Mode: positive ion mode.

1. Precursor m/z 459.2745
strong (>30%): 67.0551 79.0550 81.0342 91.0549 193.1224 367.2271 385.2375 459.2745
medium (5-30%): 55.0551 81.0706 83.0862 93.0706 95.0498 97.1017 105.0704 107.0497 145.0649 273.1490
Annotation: The ion is C27H39O6+. Energy setting: 27.5.
Fragment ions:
- 55.0551: C4H7+
- 67.0551: C5H7+
- 79.0550: C6H7+
- 81.0342: C5H5O+
- 81.0706: C6H9+
- 83.0862: C6H11+
- 91.0549: C7H7+
- 93.0706: C7H9+
- 95.0498: C6H7O+
- 97.1017: C7H13+
- 105.0704: C8H9+
- 107.0497: C7H7O+
- 145.0649: C10H9O+
- 193.1224: C12H17O2+
- 273.1490: C17H21O3+
- 367.2271: C24H31O3+ (C3H8O3 lost)
- 385.2375: C24H33O4+ (C3H6O2 lost)
- 459.2745: C27H39O6+ (precursor)

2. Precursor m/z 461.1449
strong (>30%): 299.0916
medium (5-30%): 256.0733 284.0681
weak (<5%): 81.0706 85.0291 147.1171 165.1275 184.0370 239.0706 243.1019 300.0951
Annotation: Likely formula C23H24O10 ([M+H]+, ion C23H25O10+). Energy setting: 27.5.
Fragment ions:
- 85.0291: C4H5O2+
- 243.1019: C15H15O3+
- 284.0681: C16H12O5+•
- 299.0916: C17H15O5+
Possible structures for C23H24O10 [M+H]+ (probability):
- 6,4'-Dimethoxyisoflavone-7-glucoside, COc1ccc(-c2coc3cc(OC4OC(CO)C(O)C(O)C4O)c(OC)cc3c2=O)cc1 (10%)
- other (90%)

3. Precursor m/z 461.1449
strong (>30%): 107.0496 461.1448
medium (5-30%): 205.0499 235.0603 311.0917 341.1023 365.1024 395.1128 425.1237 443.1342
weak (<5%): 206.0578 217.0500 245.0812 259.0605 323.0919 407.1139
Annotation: Likely formula C23H24O10 ([M+H]+, ion C23H25O10+). Energy setting: 27.5.
Fragment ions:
- 107.0496: C7H7O+
- 205.0499: C11H9O4+
- 235.0603: C12H11O5+
- 259.0605: C14H11O5+
- 311.0917: C18H15O5+
- 341.1023: C19H17O6+
- 365.1024: C21H17O6+ (C2H8O4 lost)
- 395.1128: C22H19O7+ (CH6O3 lost)
- 407.1139: C23H19O7+ (3 H2O lost)
- 425.1237: C23H21O8+ (2 H2O lost)
- 443.1342: C23H23O9+ (H2O lost)
- 461.1448: C23H25O10+ (precursor)

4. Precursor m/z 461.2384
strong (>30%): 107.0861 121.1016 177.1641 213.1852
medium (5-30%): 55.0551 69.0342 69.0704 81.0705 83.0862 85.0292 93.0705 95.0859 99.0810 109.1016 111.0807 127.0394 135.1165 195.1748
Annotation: The ion is C22H37O10+. Energy setting: 27.5.
Fragment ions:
- 55.0551: C4H7+
- 69.0342: C4H5O+
- 69.0704: C5H9+
- 81.0705: C6H9+
- 83.0862: C6H11+
- 85.0292: C4H5O2+
- 93.0705: C7H9+
- 95.0859: C7H11+
- 99.0810: C6H11O+
- 107.0861: C8H11+
- 109.1016: C8H13+
- 111.0807: C7H11O+
- 121.1016: C9H13+
- 127.0394: C6H7O3+
- 135.1165: C10H15+
- 177.1641: C13H21+
- 195.1748: C13H23O+
- 213.1852: C13H25O2+

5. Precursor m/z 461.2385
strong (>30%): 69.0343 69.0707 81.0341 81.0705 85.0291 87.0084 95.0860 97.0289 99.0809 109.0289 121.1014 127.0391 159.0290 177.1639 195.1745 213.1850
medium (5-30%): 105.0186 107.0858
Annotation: The ion is C22H37O10+. Energy setting: 27.5.
Fragment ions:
- 69.0343: C4H5O+
- 69.0707: C5H9+
- 81.0341: C5H5O+
- 81.0705: C6H9+
- 85.0291: C4H5O2+
- 87.0084: C3H3O3+
- 95.0860: C7H11+
- 97.0289: C5H5O2+
- 99.0809: C6H11O+
- 105.0186: C3H5O4+
- 107.0858: C8H11+
- 109.0289: C6H5O2+
- 121.1014: C9H13+
- 127.0391: C6H7O3+
- 159.0290: C6H7O5+
- 177.1639: C13H21+
- 195.1745: C13H23O+
- 213.1850: C13H25O2+

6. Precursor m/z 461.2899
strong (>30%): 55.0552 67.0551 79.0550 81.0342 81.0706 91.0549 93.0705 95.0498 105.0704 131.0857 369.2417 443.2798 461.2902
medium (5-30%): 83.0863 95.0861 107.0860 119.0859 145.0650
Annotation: The ion is C27H41O6+. Energy setting: 27.5.
Fragment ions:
- 55.0552: C4H7+
- 67.0551: C5H7+
- 79.0550: C6H7+
- 81.0342: C5H5O+
- 81.0706: C6H9+
- 83.0863: C6H11+
- 91.0549: C7H7+
- 93.0705: C7H9+
- 95.0498: C6H7O+
- 95.0861: C7H11+
- 105.0704: C8H9+
- 107.0860: C8H11+
- 119.0859: C9H11+
- 131.0857: C10H11+
- 145.0650: C10H9O+
- 443.2798: C27H39O5+ (H2O lost)
- 461.2902: C27H41O6+ (precursor)

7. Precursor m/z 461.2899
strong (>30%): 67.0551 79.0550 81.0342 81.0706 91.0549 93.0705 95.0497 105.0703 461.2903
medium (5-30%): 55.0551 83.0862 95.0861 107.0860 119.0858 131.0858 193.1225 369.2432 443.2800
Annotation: The ion is C27H41O6+. Energy setting: 27.5.
Fragment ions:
- 55.0551: C4H7+
- 67.0551: C5H7+
- 79.0550: C6H7+
- 81.0342: C5H5O+
- 81.0706: C6H9+
- 83.0862: C6H11+
- 91.0549: C7H7+
- 93.0705: C7H9+
- 95.0497: C6H7O+
- 95.0861: C7H11+
- 105.0703: C8H9+
- 107.0860: C8H11+
- 119.0858: C9H11+
- 131.0858: C10H11+
- 193.1225: C12H17O2+
- 369.2432: C24H33O3+ (C3H8O3 lost)
- 443.2800: C27H39O5+ (H2O lost)
- 461.2903: C27H41O6+ (precursor)

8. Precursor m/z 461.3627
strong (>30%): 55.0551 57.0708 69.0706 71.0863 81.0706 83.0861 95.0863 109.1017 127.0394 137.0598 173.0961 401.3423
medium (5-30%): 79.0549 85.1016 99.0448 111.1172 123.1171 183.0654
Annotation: The ion is C29H49O4+. Energy setting: 27.5.
Fragment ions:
- 55.0551: C4H7+
- 57.0708: C4H9+
- 69.0706: C5H9+
- 71.0863: C5H11+
- 79.0549: C6H7+
- 81.0706: C6H9+
- 83.0861: C6H11+
- 85.1016: C6H13+
- 95.0863: C7H11+
- 99.0448: C5H7O2+
- 109.1017: C8H13+
- 111.1172: C8H15+
- 123.1171: C9H15+
- 127.0394: C6H7O3+
- 137.0598: C8H9O2+
- 173.0961: C12H13O+
- 183.0654: C9H11O4+
- 401.3423: C27H45O2+ (C2H4O2 lost)

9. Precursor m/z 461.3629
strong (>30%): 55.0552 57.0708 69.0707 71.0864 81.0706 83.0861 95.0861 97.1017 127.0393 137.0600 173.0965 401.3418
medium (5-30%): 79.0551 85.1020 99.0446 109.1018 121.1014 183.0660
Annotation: The ion is C29H49O4+. Energy setting: 27.5.
Fragment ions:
- 55.0552: C4H7+
- 57.0708: C4H9+
- 69.0707: C5H9+
- 71.0864: C5H11+
- 79.0551: C6H7+
- 81.0706: C6H9+
- 83.0861: C6H11+
- 85.1020: C6H13+
- 95.0861: C7H11+
- 97.1017: C7H13+
- 99.0446: C5H7O2+
- 109.1018: C8H13+
- 121.1014: C9H13+
- 127.0393: C6H7O3+
- 137.0600: C8H9O2+
- 173.0965: C12H13O+
- 183.0660: C9H11O4+
- 401.3418: C27H45O2+ (C2H4O2 lost)

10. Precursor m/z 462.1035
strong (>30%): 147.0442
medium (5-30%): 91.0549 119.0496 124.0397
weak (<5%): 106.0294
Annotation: Not annotated. Energy setting: 27.5.

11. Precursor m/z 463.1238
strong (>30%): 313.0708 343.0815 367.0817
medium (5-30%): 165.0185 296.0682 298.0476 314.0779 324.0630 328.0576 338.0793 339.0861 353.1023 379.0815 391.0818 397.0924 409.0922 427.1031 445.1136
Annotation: Neutral formula C22H22O11 ([M+H]+); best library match Isoscoparin, SMILES COc1cc(-c2cc(=O)c3c(O)c(C4OC(CO)C(O)C(O)C4O)c(O)cc3o2)ccc1O. A positional isomer or stereoisomer could give the same spectrum. Energy setting: 27.5.
Fragment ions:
- 165.0185: C8H5O4+
- 296.0682: C17H12O5+•
- 298.0476: C16H10O6+•
- 313.0708: C17H13O6+
- 328.0576: C17H12O7+•
- 339.0861: C19H15O6+
- 343.0815: C18H15O7+
- 353.1023: C20H17O6+
- 367.0817: C20H15O7+ (C2H8O4 lost)
- 379.0815: C21H15O7+ (CH8O4 lost)
- 391.0818: C22H15O7+ (H8O4 lost)
- 397.0924: C21H17O8+ (CH6O3 lost)
- 409.0922: C22H17O8+ (3 H2O lost)
- 427.1031: C22H19O9+ (2 H2O lost)
- 445.1136: C22H21O10+ (H2O lost)

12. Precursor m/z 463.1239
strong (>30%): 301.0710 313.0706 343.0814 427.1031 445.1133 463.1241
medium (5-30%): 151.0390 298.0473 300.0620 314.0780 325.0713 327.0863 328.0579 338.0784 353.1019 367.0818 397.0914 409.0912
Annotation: The ion is C22H23O11+. Likely class: Flavonoids. Energy setting: 27.5.
Fragment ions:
- 151.0390: C8H7O3+
- 298.0473: C16H10O6+•
- 301.0710: C16H13O6+
- 313.0706: C17H13O6+
- 325.0713: C18H13O6+
- 327.0863: C18H15O6+
- 328.0579: C17H12O7+•
- 343.0814: C18H15O7+
- 353.1019: C20H17O6+
- 367.0818: C20H15O7+ (C2H8O4 lost)
- 397.0914: C21H17O8+ (CH6O3 lost)
- 427.1031: C22H19O9+ (2 H2O lost)
- 445.1133: C22H21O10+ (H2O lost)
- 463.1241: C22H23O11+ (precursor)

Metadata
Organism listed for the study: Rhynchosia volubilis
MS platform: Q Exactive
Data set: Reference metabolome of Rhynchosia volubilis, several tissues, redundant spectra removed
